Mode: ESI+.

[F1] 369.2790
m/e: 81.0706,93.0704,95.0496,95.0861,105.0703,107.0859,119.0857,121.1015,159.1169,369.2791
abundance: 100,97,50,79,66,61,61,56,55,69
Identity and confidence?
The ion is C25H37O2+. (p = 1.00). Energy setting: 27.5.
Fragment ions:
- m/z 369.2791 C25H37O2+ (precursor)
- m/z 159.1169 C12H15+
- m/z 121.1015 C9H13+
- m/z 119.0857 C9H11+
- m/z 107.0859 C8H11+
- m/z 105.0703 C8H9+
- m/z 95.0861 C7H11+
- m/z 95.0496 C6H7O+
- m/z 93.0704 C7H9+
- m/z 81.0706 C6H9+

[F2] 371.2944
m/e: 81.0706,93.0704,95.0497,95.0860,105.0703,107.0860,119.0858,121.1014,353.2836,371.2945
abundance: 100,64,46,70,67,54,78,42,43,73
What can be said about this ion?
The ion is C25H39O2+. (p = 1.00). Energy setting: 27.5.
Fragment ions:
- m/z 371.2945 C25H39O2+ (precursor)
- m/z 353.2836 C25H37O+ loss of H2O
- m/z 121.1014 C9H13+
- m/z 119.0858 C9H11+
- m/z 107.0860 C8H11+
- m/z 105.0703 C8H9+
- m/z 95.0860 C7H11+
- m/z 95.0497 C6H7O+
- m/z 93.0704 C7H9+
- m/z 81.0706 C6H9+

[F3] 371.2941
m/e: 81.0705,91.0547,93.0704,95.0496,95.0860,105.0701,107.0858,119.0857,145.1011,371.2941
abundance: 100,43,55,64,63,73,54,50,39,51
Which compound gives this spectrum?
The ion is C25H39O2+. Likely class: Steroids and steroid derivatives. (p = 1.00). Energy setting: 27.5.
Fragment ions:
- m/z 371.2941 C25H39O2+ (precursor)
- m/z 145.1011 C11H13+
- m/z 119.0857 C9H11+
- m/z 107.0858 C8H11+
- m/z 105.0701 C8H9+
- m/z 95.0860 C7H11+
- m/z 95.0496 C6H7O+
- m/z 93.0704 C7H9+
- m/z 91.0547 C7H7+
- m/z 81.0705 C6H9+

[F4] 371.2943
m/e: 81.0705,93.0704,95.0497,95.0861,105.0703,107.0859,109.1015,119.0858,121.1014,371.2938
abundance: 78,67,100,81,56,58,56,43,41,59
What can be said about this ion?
The ion is C25H39O2+. Likely class: Steroids and steroid derivatives. (p = 1.00). Energy setting: 27.5.
Fragment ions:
- m/z 371.2938 C25H39O2+ (precursor)
- m/z 121.1014 C9H13+
- m/z 119.0858 C9H11+
- m/z 109.1015 C8H13+
- m/z 107.0859 C8H11+
- m/z 105.0703 C8H9+
- m/z 95.0861 C7H11+
- m/z 95.0497 C6H7O+
- m/z 93.0704 C7H9+
- m/z 81.0705 C6H9+

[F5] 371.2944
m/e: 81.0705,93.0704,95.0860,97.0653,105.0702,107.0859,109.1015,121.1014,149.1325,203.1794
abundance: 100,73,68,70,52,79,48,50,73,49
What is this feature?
The ion is best explained as C25H39O2+. Energy setting: 27.5.
Fragment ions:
- m/z 203.1794 C15H23+
- m/z 149.1325 C11H17+
- m/z 121.1014 C9H13+
- m/z 109.1015 C8H13+
- m/z 107.0859 C8H11+
- m/z 105.0702 C8H9+
- m/z 97.0653 C6H9O+
- m/z 95.0860 C7H11+
- m/z 93.0704 C7H9+
- m/z 81.0705 C6H9+

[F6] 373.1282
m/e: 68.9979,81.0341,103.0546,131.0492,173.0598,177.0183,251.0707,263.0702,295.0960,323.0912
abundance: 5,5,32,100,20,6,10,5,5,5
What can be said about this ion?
Likely formula C20H20O7 ([M+H]+, ion C20H21O7+). (p = 0.97). Energy setting: 27.5.
Fragment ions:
- m/z 323.0912 C19H15O5+ loss of CH6O2
- m/z 295.0960 C18H15O4+ loss of C2H6O3
- m/z 263.0702 C17H11O3+
- m/z 251.0707 C16H11O3+
- m/z 177.0183 C9H5O4+
- m/z 173.0598 C11H9O2+
- m/z 131.0492 C9H7O+
- m/z 103.0546 C8H7+
- m/z 81.0341 C5H5O+
- m/z 68.9979 C3HO2+

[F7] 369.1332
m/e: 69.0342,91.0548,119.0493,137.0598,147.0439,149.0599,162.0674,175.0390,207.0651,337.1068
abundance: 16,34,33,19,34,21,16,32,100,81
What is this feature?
The ion is C21H21O6+. (p = 0.98). Energy setting: 27.5.
Fragment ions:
- m/z 337.1068 C20H17O5+ loss of CH4O
- m/z 207.0651 C11H11O4+
- m/z 175.0390 C10H7O3+
- m/z 162.0674 C10H10O2+•
- m/z 149.0599 C9H9O2+
- m/z 147.0439 C9H7O2+
- m/z 137.0598 C8H9O2+
- m/z 119.0493 C8H7O+
- m/z 91.0548 C7H7+
- m/z 69.0342 C4H5O+

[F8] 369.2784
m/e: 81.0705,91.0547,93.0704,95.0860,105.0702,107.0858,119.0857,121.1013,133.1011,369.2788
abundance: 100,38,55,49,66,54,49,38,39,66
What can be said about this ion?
The ion is C25H37O2+. (p = 1.00). Energy setting: 27.5.
Fragment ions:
- m/z 369.2788 C25H37O2+ (precursor)
- m/z 133.1011 C10H13+
- m/z 121.1013 C9H13+
- m/z 119.0857 C9H11+
- m/z 107.0858 C8H11+
- m/z 105.0702 C8H9+
- m/z 95.0860 C7H11+
- m/z 93.0704 C7H9+
- m/z 91.0547 C7H7+
- m/z 81.0705 C6H9+

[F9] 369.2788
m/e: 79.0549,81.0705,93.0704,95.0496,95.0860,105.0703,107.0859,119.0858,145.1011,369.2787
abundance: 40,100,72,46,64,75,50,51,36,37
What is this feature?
The ion is C25H37O2+. (p = 1.00). Energy setting: 27.5.
Fragment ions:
- m/z 369.2787 C25H37O2+ (precursor)
- m/z 145.1011 C11H13+
- m/z 119.0858 C9H11+
- m/z 107.0859 C8H11+
- m/z 105.0703 C8H9+
- m/z 95.0860 C7H11+
- m/z 95.0496 C6H7O+
- m/z 93.0704 C7H9+
- m/z 81.0705 C6H9+
- m/z 79.0549 C6H7+

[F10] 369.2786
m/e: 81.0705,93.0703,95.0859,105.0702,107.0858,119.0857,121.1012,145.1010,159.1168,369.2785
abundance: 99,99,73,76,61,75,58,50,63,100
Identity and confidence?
The ion is C25H37O2+. Likely class: Steroids and steroid derivatives. (p = 1.00). Energy setting: 27.5.
Fragment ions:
- m/z 369.2785 C25H37O2+ (precursor)
- m/z 159.1168 C12H15+
- m/z 145.1010 C11H13+
- m/z 121.1012 C9H13+
- m/z 119.0857 C9H11+
- m/z 107.0858 C8H11+
- m/z 105.0702 C8H9+
- m/z 95.0859 C7H11+
- m/z 93.0703 C7H9+
- m/z 81.0705 C6H9+

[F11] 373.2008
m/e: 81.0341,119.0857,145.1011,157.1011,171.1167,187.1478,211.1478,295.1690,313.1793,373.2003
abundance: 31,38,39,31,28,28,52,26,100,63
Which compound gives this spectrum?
The ion is C22H29O5+. (p = 0.99). Energy setting: 27.5.
Fragment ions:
- m/z 373.2003 C22H29O5+ (precursor)
- m/z 313.1793 C20H25O3+ loss of C2H4O2
- m/z 295.1690 C20H23O2+ loss of C2H6O3
- m/z 211.1478 C16H19+
- m/z 187.1478 C14H19+
- m/z 171.1167 C13H15+
- m/z 157.1011 C12H13+
- m/z 145.1011 C11H13+
- m/z 119.0857 C9H11+
- m/z 81.0341 C5H5O+

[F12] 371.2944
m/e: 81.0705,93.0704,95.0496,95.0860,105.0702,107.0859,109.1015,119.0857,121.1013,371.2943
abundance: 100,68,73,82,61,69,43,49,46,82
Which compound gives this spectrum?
The ion is best explained as C25H39O2+. Energy setting: 27.5.
Fragment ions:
- m/z 371.2943 C25H39O2+ (precursor)
- m/z 121.1013 C9H13+
- m/z 119.0857 C9H11+
- m/z 109.1015 C8H13+
- m/z 107.0859 C8H11+
- m/z 105.0702 C8H9+
- m/z 95.0860 C7H11+
- m/z 95.0496 C6H7O+
- m/z 93.0704 C7H9+
- m/z 81.0705 C6H9+

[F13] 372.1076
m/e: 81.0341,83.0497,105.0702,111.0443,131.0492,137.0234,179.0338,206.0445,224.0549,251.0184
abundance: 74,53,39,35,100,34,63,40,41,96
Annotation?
Tentative composition C19H18NO7+. (p = 0.87). Energy setting: 27.5.
Fragment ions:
- m/z 251.0184 C11H7O7+
- m/z 224.0549 C10H10NO5+
- m/z 206.0445 C10H8NO4+
- m/z 179.0338 C9H7O4+
- m/z 137.0234 C7H5O3+
- m/z 131.0492 C9H7O+
- m/z 111.0443 C6H7O2+
- m/z 105.0702 C8H9+
- m/z 83.0497 C5H7O+
- m/z 81.0341 C5H5O+

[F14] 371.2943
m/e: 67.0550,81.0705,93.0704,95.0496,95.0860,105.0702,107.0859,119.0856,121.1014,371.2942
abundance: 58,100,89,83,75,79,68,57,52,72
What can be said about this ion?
The ion is C25H39O2+. Likely class: Steroids and steroid derivatives. (p = 1.00). Energy setting: 27.5.
Fragment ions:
- m/z 371.2942 C25H39O2+ (precursor)
- m/z 121.1014 C9H13+
- m/z 119.0856 C9H11+
- m/z 107.0859 C8H11+
- m/z 105.0702 C8H9+
- m/z 95.0860 C7H11+
- m/z 95.0496 C6H7O+
- m/z 93.0704 C7H9+
- m/z 81.0705 C6H9+
- m/z 67.0550 C5H7+

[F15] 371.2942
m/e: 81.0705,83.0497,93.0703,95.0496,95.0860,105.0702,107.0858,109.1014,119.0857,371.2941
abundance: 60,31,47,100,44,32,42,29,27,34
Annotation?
The ion is C25H39O2+. Likely class: Steroids and steroid derivatives. (p = 1.00). Energy setting: 27.5.
Chance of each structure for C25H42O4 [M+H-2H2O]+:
- Methyl Deoxycholate, COC(=O)CCC(C)C1CCC2C3CCC4CC(O)CCC4(C)C3CC(O)C12C 8%
- COC(=O)CCC(C)C1CCC2C3CCC4CC(O)CCC4(C)C3C(O)CC12C 3%
- other 89%
Fragment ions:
- m/z 371.2941 C25H39O2+ (precursor)
- m/z 119.0857 C9H11+
- m/z 109.1014 C8H13+
- m/z 107.0858 C8H11+
- m/z 105.0702 C8H9+
- m/z 95.0860 C7H11+
- m/z 95.0496 C6H7O+
- m/z 93.0703 C7H9+
- m/z 83.0497 C5H7O+
- m/z 81.0705 C6H9+

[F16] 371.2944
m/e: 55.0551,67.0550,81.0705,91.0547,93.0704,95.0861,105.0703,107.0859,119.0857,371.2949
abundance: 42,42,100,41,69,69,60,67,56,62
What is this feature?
The ion is C25H39O2+. (p = 1.00). Energy setting: 27.5.
Fragment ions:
- m/z 371.2949 C25H39O2+ (precursor)
- m/z 119.0857 C9H11+
- m/z 107.0859 C8H11+
- m/z 105.0703 C8H9+
- m/z 95.0861 C7H11+
- m/z 93.0704 C7H9+
- m/z 91.0547 C7H7+
- m/z 81.0705 C6H9+
- m/z 67.0550 C5H7+
- m/z 55.0551 C4H7+

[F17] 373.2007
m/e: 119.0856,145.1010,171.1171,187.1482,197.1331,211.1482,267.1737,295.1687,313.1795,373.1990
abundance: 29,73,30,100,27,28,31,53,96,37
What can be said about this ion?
The ion is C22H29O5+. (p = 1.00). Energy setting: 27.5.
Fragment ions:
- m/z 373.1990 C22H29O5+ (precursor)
- m/z 313.1795 C20H25O3+ loss of C2H4O2
- m/z 295.1687 C20H23O2+ loss of C2H6O3
- m/z 267.1737 C19H23O+
- m/z 211.1482 C16H19+
- m/z 197.1331 C15H17+
- m/z 187.1482 C14H19+
- m/z 171.1171 C13H15+
- m/z 145.1010 C11H13+
- m/z 119.0856 C9H11+

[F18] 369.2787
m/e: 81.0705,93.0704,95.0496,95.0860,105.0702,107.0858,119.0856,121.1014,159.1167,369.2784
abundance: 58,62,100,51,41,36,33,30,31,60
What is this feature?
The ion is C25H37O2+. (p = 1.00). Energy setting: 27.5.
Chance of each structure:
- Variecolin, C=C(C)C1CCC2(C)CCC3(C)CC4C(C)CC(=O)C4C(C=O)=CCC3C12 as [M+H]+ 6%
- CC1=CCC2(C)C(=O)C3OCC(C)C3C2CC=C(C)C(O)CCC(C)=CCC1 as [M+H-H2O]+ 6%
- other 88%
Fragment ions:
- m/z 369.2784 C25H37O2+ (precursor)
- m/z 159.1167 C12H15+
- m/z 121.1014 C9H13+
- m/z 119.0856 C9H11+
- m/z 107.0858 C8H11+
- m/z 105.0702 C8H9+
- m/z 95.0860 C7H11+
- m/z 95.0496 C6H7O+
- m/z 93.0704 C7H9+
- m/z 81.0705 C6H9+

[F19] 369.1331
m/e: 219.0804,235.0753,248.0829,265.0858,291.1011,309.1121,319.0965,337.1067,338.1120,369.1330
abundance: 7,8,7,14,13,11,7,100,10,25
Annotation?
The ion is C21H21O6+. (p = 1.00). Energy setting: 27.5.
Fragment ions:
- m/z 369.1330 C21H21O6+ (precursor)
- m/z 337.1067 C20H17O5+ loss of CH4O
- m/z 319.0965 C20H15O4+ loss of CH6O2
- m/z 309.1121 C19H17O4+ loss of C2H4O2
- m/z 291.1011 C19H15O3+ loss of C2H6O3
- m/z 265.0858 C17H13O3+
- m/z 235.0753 C16H11O2+
- m/z 219.0804 C16H11O+

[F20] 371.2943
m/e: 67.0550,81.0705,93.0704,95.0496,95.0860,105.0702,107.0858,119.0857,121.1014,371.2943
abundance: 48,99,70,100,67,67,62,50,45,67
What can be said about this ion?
The ion is C25H39O2+. Likely class: Steroids and steroid derivatives. (p = 1.00). Energy setting: 27.5.
Fragment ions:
- m/z 371.2943 C25H39O2+ (precursor)
- m/z 121.1014 C9H13+
- m/z 119.0857 C9H11+
- m/z 107.0858 C8H11+
- m/z 105.0702 C8H9+
- m/z 95.0860 C7H11+
- m/z 95.0496 C6H7O+
- m/z 93.0704 C7H9+
- m/z 81.0705 C6H9+
- m/z 67.0550 C5H7+

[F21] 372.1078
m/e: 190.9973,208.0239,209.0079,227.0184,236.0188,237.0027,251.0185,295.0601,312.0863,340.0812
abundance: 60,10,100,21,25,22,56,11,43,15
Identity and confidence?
Tentative composition C19H18NO7+. (p = 0.58). Energy setting: 27.5.
Fragment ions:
- m/z 340.0812 C18H14NO6+ loss of CH4O
- m/z 312.0863 C17H14NO5+ loss of C2H4O2
- m/z 295.0601 C17H11O5+ loss of C2H7NO2
- m/z 251.0185 C11H7O7+
- m/z 236.0188 C10H6NO6+
- m/z 227.0184 C9H7O7+
- m/z 209.0079 C9H5O6+
- m/z 208.0239 C9H6NO5+

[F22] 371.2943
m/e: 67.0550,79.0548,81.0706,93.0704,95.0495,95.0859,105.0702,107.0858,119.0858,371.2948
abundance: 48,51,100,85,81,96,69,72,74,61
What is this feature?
The ion is C25H39O2+. Likely class: Steroids and steroid derivatives. (p = 1.00). Energy setting: 27.5.
Chance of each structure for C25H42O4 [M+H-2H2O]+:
- Methyl Deoxycholate, COC(=O)CCC(C)C1CCC2C3CCC4CC(O)CCC4(C)C3CC(O)C12C 8%
- COC(=O)CCC(C)C1CCC2C3CCC4CC(O)CCC4(C)C3C(O)CC12C 3%
- other 89%
Fragment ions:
- m/z 371.2948 C25H39O2+ (precursor)
- m/z 119.0858 C9H11+
- m/z 107.0858 C8H11+
- m/z 105.0702 C8H9+
- m/z 95.0859 C7H11+
- m/z 95.0495 C6H7O+
- m/z 93.0704 C7H9+
- m/z 81.0706 C6H9+
- m/z 79.0548 C6H7+
- m/z 67.0550 C5H7+

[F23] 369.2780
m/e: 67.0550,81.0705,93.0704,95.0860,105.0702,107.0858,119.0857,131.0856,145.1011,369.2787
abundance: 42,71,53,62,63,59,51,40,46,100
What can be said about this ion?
The ion is C25H37O2+. Likely class: Steroids and steroid derivatives. (p = 0.99). Energy setting: 27.5.
Fragment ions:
- m/z 369.2787 C25H37O2+ (precursor)
- m/z 145.1011 C11H13+
- m/z 131.0856 C10H11+
- m/z 119.0857 C9H11+
- m/z 107.0858 C8H11+
- m/z 105.0702 C8H9+
- m/z 95.0860 C7H11+
- m/z 93.0704 C7H9+
- m/z 81.0705 C6H9+
- m/z 67.0550 C5H7+

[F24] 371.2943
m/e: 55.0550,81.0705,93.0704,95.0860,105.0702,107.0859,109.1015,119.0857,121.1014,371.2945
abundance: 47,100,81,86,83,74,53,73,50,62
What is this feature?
The ion is C25H39O2+. Likely class: Steroids and steroid derivatives. (p = 1.00). Energy setting: 27.5.
Fragment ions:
- m/z 371.2945 C25H39O2+ (precursor)
- m/z 121.1014 C9H13+
- m/z 119.0857 C9H11+
- m/z 109.1015 C8H13+
- m/z 107.0859 C8H11+
- m/z 105.0702 C8H9+
- m/z 95.0860 C7H11+
- m/z 93.0704 C7H9+
- m/z 81.0705 C6H9+
- m/z 55.0550 C4H7+

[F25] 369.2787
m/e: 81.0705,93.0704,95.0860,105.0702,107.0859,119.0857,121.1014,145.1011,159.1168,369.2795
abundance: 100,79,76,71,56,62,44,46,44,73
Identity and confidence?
The ion is C25H37O2+. (p = 1.00). Energy setting: 27.5.
Fragment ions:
- m/z 369.2795 C25H37O2+ (precursor)
- m/z 159.1168 C12H15+
- m/z 145.1011 C11H13+
- m/z 121.1014 C9H13+
- m/z 119.0857 C9H11+
- m/z 107.0859 C8H11+
- m/z 105.0702 C8H9+
- m/z 95.0860 C7H11+
- m/z 93.0704 C7H9+
- m/z 81.0705 C6H9+

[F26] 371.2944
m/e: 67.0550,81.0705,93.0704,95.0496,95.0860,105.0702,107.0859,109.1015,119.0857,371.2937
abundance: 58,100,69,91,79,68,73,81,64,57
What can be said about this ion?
The ion is C25H39O2+. (p = 1.00). Energy setting: 27.5.
Fragment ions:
- m/z 371.2937 C25H39O2+ (precursor)
- m/z 119.0857 C9H11+
- m/z 109.1015 C8H13+
- m/z 107.0859 C8H11+
- m/z 105.0702 C8H9+
- m/z 95.0860 C7H11+
- m/z 95.0496 C6H7O+
- m/z 93.0704 C7H9+
- m/z 81.0705 C6H9+
- m/z 67.0550 C5H7+

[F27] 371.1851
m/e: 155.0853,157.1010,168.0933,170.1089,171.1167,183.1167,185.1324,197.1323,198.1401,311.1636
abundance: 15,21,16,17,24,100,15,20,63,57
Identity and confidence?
The ion is C22H27O5+. (p = 0.93). Energy setting: 27.5.
Fragment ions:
- m/z 311.1636 C20H23O3+ loss of C2H4O2
- m/z 198.1401 C15H18+•
- m/z 197.1323 C15H17+
- m/z 185.1324 C14H17+
- m/z 183.1167 C14H15+
- m/z 171.1167 C13H15+
- m/z 170.1089 C13H14+•
- m/z 168.0933 C13H12+•
- m/z 157.1010 C12H13+
- m/z 155.0853 C12H11+

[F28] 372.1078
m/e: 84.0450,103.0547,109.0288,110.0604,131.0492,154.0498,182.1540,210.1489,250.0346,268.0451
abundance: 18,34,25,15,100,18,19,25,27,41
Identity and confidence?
Tentative composition C19H18NO7+. (p = 0.89). Energy setting: 27.5.
Fragment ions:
- m/z 268.0451 C11H10NO7+
- m/z 250.0346 C11H8NO6+
- m/z 154.0498 C7H8NO3+
- m/z 131.0492 C9H7O+
- m/z 110.0604 C6H8NO+
- m/z 109.0288 C6H5O2+
- m/z 103.0547 C8H7+
- m/z 84.0450 C4H6NO+

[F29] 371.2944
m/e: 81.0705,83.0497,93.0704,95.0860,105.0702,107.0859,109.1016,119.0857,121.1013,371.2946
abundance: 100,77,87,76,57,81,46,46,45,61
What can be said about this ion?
The ion is C25H39O2+. (p = 1.00). Energy setting: 27.5.
Fragment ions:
- m/z 371.2946 C25H39O2+ (precursor)
- m/z 121.1013 C9H13+
- m/z 119.0857 C9H11+
- m/z 109.1016 C8H13+
- m/z 107.0859 C8H11+
- m/z 105.0702 C8H9+
- m/z 95.0860 C7H11+
- m/z 93.0704 C7H9+
- m/z 83.0497 C5H7O+
- m/z 81.0705 C6H9+

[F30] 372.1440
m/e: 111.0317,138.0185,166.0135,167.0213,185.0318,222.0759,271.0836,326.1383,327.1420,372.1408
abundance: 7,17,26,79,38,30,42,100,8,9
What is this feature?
Likely formula C20H21NO6 ([M+H]+, ion C20H22NO6+). (p = 0.99). Energy setting: 27.5.
Fragment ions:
- m/z 372.1408 C20H22NO6+ (precursor)
- m/z 326.1383 C19H20NO4+ loss of CH2O2
- m/z 271.0836 C15H13NO4+•
- m/z 222.0759 C11H12NO4+
- m/z 185.0318 C7H7NO5+•
- m/z 167.0213 C7H5NO4+•
- m/z 166.0135 C7H4NO4+
- m/z 138.0185 C6H4NO3+

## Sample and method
Study organism: Scutellaria barbata
Acquired on: Q Exactive
Study: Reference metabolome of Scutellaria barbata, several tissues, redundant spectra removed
